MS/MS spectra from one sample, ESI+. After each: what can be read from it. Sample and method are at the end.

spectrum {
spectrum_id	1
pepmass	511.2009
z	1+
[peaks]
85.030 | 9%
97.030 | 12%
99.043 | 11% C5H7O2+
103.039 | 17% C4H7O3+
109.029 | 30% C6H5O2+
127.039 | 100% C6H7O3+
128.043 | 9%
129.018 | 7% C5H5O4+
145.049 | 30% C6H9O4+
147.028 | 8% C5H7O5+
187.061 | 9% C8H11O5+
213.040 | 14% C9H9O6+
231.050 | 27% C9H11O7+
273.059 | 9% C11H13O8+
291.071 | 10% C11H15O9+
339.071 | 8%
375.093 | 12%
467.187 | 8%
}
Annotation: C21H35O14+; most likely C21H34O14 as [M+H]+. No structure assigned. Retention time: 3.5 min.

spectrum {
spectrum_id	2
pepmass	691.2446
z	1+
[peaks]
127.039 | 7% C6H7O3+
135.080 | 44% C9H11O+
136.084 | 5%
173.096 | 5% C12H13O+
187.112 | 28% C13H15O+
199.112 | 4% C14H15O+
203.107 | 6% C13H15O2+
215.107 | 32% C14H15O2+
216.110 | 5%
217.122 | 7% C14H17O2+
227.106 | 7% C15H15O2+
233.117 | 98% C14H17O3+
234.121 | 16%
245.117 | 60% C15H17O3+
246.120 | 11%
263.127 | 100% C15H19O4+
264.131 | 17%
}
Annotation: Composition C30H43O18+; not identified further. Likely class: Prenol lipids. Retention time: 3.5 min.

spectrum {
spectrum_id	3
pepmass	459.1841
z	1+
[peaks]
211.130 | 8% C10H20NaO3+
239.126 | 4% C11H20NaO4+
373.183 | 24% C16H30NaO8+ (loss of C3H2O3)
374.186 | 4%
415.193 | 100% C18H32NaO9+ (loss of CO2)
416.197 | 21%
457.238 | 6%
459.183 | 81% C19H32NaO11+ precursor
}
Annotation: C19H32NaO11+; most likely C19H32O11 as [M+Na]+. No structure assigned. Retention time: 3.6 min.

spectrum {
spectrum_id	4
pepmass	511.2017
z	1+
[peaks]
85.029 | 10% C4H5O2+
97.029 | 7% C5H5O2+
99.045 | 10% C5H7O2+
103.039 | 17% C4H7O3+
109.029 | 25% C6H5O2+
127.039 | 100% C6H7O3+
128.042 | 8%
129.017 | 4% C5H5O4+
145.049 | 23% C6H9O4+
147.028 | 9% C5H7O5+
169.049 | 5% C8H9O4+
187.060 | 7% C8H11O5+
213.039 | 18% C9H9O6+
231.049 | 24% C9H11O7+
273.060 | 7% C11H13O8+
291.070 | 7% C11H15O9+
339.070 | 5%
375.092 | 8%
}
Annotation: C21H35O14+; most likely C21H34O14 as [M+H]+. No structure assigned. Retention time: 3.6 min.

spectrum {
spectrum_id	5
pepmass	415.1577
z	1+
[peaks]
127.038 | 3%
185.042 | 28% C6H10NaO5+
203.055 | 3% C8H11O6+
219.016 | 4%
251.127 | 3% C14H19O4+
253.105 | 3% C11H18NaO5+
271.115 | 4% C11H20NaO6+
283.081 | 5%
285.091 | 3%
287.074 | 5% C10H16NaO8+
329.084 | 3% C12H18NaO9+ (loss of C5H10O)
345.079 | 23% C12H18NaO10+ (loss of C5H10)
346.083 | 3%
347.098 | 21%
353.157 | 6% C16H26NaO7+ (loss of CH2O3)
397.152 | 3%
413.214 | 20%
415.158 | 100% C17H28NaO10+ precursor
}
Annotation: C17H28NaO10+; most likely C17H28O10 as [M+Na]+. No structure assigned. Retention time: 3.5 min.
Ranked candidates for C17H28O10 [M+Na]+: C=CC(C)(C)OC1OC(COC(=O)CC(C)(O)CC(=O)O)C(O)C(O)C1O (in silico): 0.14; CC(C)=CCOC1OC(COC(=O)CC(C)(O)CC(=O)O)C(O)C(O)C1O (in silico): 0.03; something else: 0.83

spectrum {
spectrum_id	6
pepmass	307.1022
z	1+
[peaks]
81.034 | 9% C5H5O+
85.028 | 23% C4H5O2+
97.029 | 12% C5H5O2+
99.044 | 44% C5H7O2+
103.039 | 46% C4H7O3+
109.029 | 14% C6H5O2+
127.039 | 100% C6H7O3+
128.041 | 6%
135.116 | 7%
145.049 | 23% C6H9O4+
187.060 | 4% C8H11O5+
}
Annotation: Composition C12H19O9+; not identified further. Retention time: 3.6 min.
Ranked candidates: CC(O)(CC(=O)O)CC(=O)OCC1OC(O)C(O)C(O)C1O as [M+H-H2O]+: 0.30; OCC1=CC(O)C(O)C(OC2C(CO)OC(O)C(O)C2O)O1 as [M+H-H2O]+: 0.04; CC(=O)OCC1OC(OC2COC(=O)C2)C(O)C(O)C1O as [M+H]+ (in silico): 0.04; something else: 0.62

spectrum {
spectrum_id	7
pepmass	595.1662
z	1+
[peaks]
325.071 | 84% C18H13O6+
337.070 | 57% C19H13O6+
355.081 | 66% C19H15O7+
379.081 | 87%
391.081 | 37%
403.081 | 34%
409.092 | 63%
421.091 | 54%
427.102 | 43% C22H19O9+
439.103 | 67%
457.112 | 100% C23H21O10+
458.114 | 26%
475.121 | 30%
481.113 | 30% C25H21O10+
499.123 | 27% C25H23O11+ (loss of C2H8O4)
523.123 | 26% C27H23O11+ (loss of H8O4)
541.134 | 33% C27H25O12+ (loss of 3 H2O)
559.145 | 27% C27H27O13+ (loss of 2 H2O)
}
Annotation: Putatively Vicenin 2 (C27H30O15, [M+H]+): Oc1ccc(-c2cc(=O)c3c(O)c(C4OC(CO)C(O)C(O)C4O)c(O)c(C4OC(CO)C(O)C(O)C4O)c3o2)cc1 The spectrum does not separate it from 5,7-dihydroxy-3-(4-hydroxyphenyl)-6,8-bis[3,4,5-trihydroxy-6-(hydroxymethyl)oxan-2-yl]chromen-4-one (O=c1c(-c2ccc(O)cc2)coc2c(C3OC(CO)C(O)C(O)C3O)c(O)c(C3OC(CO)C(O)C(O)C3O)c(O)c12). Belongs to Phenylpropanoids and polyketides / Flavonoids. Retention time: 3.3 min.

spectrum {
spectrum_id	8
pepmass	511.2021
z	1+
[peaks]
85.029 | 9% C4H5O2+
97.029 | 8% C5H5O2+
99.044 | 10% C5H7O2+
103.039 | 14% C4H7O3+
109.028 | 23% C6H5O2+
127.039 | 100% C6H7O3+
128.042 | 6%
129.018 | 4% C5H5O4+
145.050 | 21% C6H9O4+
147.029 | 5% C5H7O5+
187.060 | 6% C8H11O5+
213.039 | 15% C9H9O6+
231.050 | 20% C9H11O7+
273.060 | 8% C11H13O8+
291.070 | 6% C11H15O9+
339.071 | 4%
375.092 | 7%
}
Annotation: Composition C21H35O14+; not identified further. Retention time: 3.5 min.

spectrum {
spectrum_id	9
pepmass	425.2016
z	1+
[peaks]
85.029 | 10% C4H5O2+
97.028 | 7% C5H5O2+
99.044 | 12% C5H7O2+
103.039 | 37% C4H7O3+
109.029 | 8% C6H5O2+
127.039 | 100% C6H7O3+
128.042 | 4%
145.049 | 51% C6H9O4+
163.058 | 9%
205.070 | 4% C8H13O6+
307.101 | 4%
}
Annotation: C18H33O11+; most likely C18H32O11 as [M+H]+. No structure assigned. Likely class: Saccharolipids. Retention time: 3.3 min.

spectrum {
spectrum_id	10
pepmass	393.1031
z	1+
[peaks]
81.034 | 4% C5H5O+
85.030 | 8%
97.028 | 11% C5H5O2+
99.044 | 27% C5H7O2+
103.039 | 15% C4H7O3+
109.028 | 25% C6H5O2+
109.101 | 7% C8H13+
125.094 | 4%
127.039 | 100% C6H7O3+
128.041 | 4%
129.017 | 11% C5H5O4+
145.049 | 26% C6H9O4+
147.029 | 8% C5H7O5+
159.028 | 8% C6H7O5+
177.164 | 6%
195.171 | 5%
213.038 | 6% C9H9O6+
231.050 | 7% C9H11O7+
}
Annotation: Composition C15H21O12+; not identified further. Retention time: 3.5 min.

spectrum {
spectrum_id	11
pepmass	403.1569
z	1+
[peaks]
155.105 | 3% C7H16NaO2+
227.052 | 9% C8H12NaO6+
271.044 | 8%
299.150 | 3%
315.138 | 4%
317.157 | 22% C13H26NaO7+ (loss of C3H2O3)
318.160 | 6%
341.157 | 5% C15H26NaO7+ (loss of CH2O3)
357.149 | 6%
358.155 | 3%
359.167 | 71% C15H28NaO8+ (loss of CO2)
360.176 | 9%
385.147 | 12% C16H26NaO9+ (loss of H2O)
401.143 | 9%
403.157 | 100% C16H28NaO10+ precursor
}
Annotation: C16H28NaO10+; most likely C16H28O10 as [M+Na]+. No structure assigned. Retention time: 3.3 min.

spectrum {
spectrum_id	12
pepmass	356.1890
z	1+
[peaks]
111.027 | 9% C6H7S+
111.080 | 16% C7H11O+
119.085 | 8% C9H11+
133.101 | 10% C10H13+
145.101 | 7% C11H13+
147.080 | 17% C10H11O+
147.117 | 10% C11H15+
157.100 | 8% C12H13+
173.132 | 7% C13H17+
175.112 | 9% C12H15O+
175.148 | 7% C13H19+
177.127 | 7% C12H17O+
215.143 | 23% C15H19O+
217.158 | 100% C15H21O+
218.162 | 13%
249.130 | 23% C15H21OS+
321.151 | 9% C18H25O3S+ (loss of H2O + NH3)
338.178 | 9% C18H28NO3S+ (loss of H2O)
}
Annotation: Composition C18H30NO4S+; not identified further. Retention time: 3.6 min.

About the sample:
Source given for the study: food metagenome
MS platform: maXis
Preparation in this study: Standard ethanol extraction; C18 reversed-phase UHPLC; Bruker maXis Impact Q-TOF, positive polarity LC-MS/MS.
Study design: Untargeted metabolomics survey of many fruits, vegetables and herbs as part of the Global FoodOmics project. Each food item is extracted with ethanol and profiled by LC-MS/MS, with solvent blanks between samples.
This injection: method: C18 RP-UHPLC, positive mode LC-MS/MS, Bruker maXis Impact; extract: ethanol; material: lemon peel
Data set: GFOP - Food - Plate2 fruit vegetable
Keywords: Global FoodOmics, GFOP, Food, fruit, vegetable, microbiome
